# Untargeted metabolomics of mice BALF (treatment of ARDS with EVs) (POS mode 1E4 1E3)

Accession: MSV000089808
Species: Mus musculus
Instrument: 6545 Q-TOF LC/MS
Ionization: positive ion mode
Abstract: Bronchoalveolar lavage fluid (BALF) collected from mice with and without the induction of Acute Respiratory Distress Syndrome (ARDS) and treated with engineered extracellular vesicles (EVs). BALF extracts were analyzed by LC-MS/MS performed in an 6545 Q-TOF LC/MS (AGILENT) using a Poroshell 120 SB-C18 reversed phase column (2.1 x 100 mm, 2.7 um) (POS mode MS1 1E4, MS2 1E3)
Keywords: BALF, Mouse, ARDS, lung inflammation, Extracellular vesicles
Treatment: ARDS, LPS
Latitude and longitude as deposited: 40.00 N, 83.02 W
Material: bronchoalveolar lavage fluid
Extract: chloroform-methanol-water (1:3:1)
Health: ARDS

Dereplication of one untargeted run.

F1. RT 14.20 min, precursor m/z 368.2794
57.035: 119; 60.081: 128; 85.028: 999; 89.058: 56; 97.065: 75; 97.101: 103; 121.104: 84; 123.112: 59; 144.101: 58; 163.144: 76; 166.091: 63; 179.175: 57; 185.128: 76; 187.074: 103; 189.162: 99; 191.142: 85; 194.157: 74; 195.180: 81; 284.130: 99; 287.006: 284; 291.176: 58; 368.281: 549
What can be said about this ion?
Fragments are those of a acylcarnitine. Mass fits CAR 14:2, C21H37NO4, as [M+H]+.
Peak formulas, by exact mass: 57.035: C3H5O+; 60.081: C3H10N+; 85.028: C4H5O2+; 97.065: C6H9O+; 97.101: C7H13+; 144.101: C7H14NO2+; 187.074: C12H11O2+; 189.162: C14H21+; 191.142: C13H19O+; 368.281: C21H38NO4+ precursor

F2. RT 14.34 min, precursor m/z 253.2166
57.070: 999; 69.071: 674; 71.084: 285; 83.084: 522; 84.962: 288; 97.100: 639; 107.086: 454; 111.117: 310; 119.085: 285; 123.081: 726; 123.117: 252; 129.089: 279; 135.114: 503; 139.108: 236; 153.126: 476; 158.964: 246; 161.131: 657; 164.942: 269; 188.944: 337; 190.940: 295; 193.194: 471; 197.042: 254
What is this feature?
The ion is C16H29O2+.
Peak formulas, by exact mass: 57.070: C4H9+; 69.071: C5H9+; 71.084: C5H11+; 83.084: C6H11+; 97.100: C7H13+; 107.086: C8H11+; 111.117: C8H15+; 119.085: C9H11+; 123.081: C8H11O+; 123.117: C9H15+; 129.089: C7H13O2+; 153.126: C10H17O+; 193.194: C14H25+ (C2H4O2 lost)

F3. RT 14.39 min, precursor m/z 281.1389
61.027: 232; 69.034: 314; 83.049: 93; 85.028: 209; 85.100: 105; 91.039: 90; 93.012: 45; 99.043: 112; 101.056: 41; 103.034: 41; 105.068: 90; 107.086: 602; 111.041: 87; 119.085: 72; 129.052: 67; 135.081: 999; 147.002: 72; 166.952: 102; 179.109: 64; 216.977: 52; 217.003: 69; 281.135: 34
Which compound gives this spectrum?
The ion is C15H21O5+.
Peak formulas, by exact mass: 61.027: C2H5O2+; 69.034: C4H5O+; 83.049: C5H7O+; 85.028: C4H5O2+; 85.100: C6H13+; 91.039: C3H7O3+; 99.043: C5H7O2+; 105.068: C8H9+; 107.086: C8H11+; 119.085: C9H11+; 129.052: C6H9O3+; 135.081: C9H11O+; 281.135: C15H21O5+ precursor
Possible structures for C15H22O6 [M+H-H2O]+ (probability): Cc1ccc(C2OC(CO)C(O)C(C(O)CO)O2)cc1C, p=0.18; Cc1ccc(C2OCC(O)C(C(O)C(O)CO)O2)cc1C, p=0.08; none of these, p=0.74
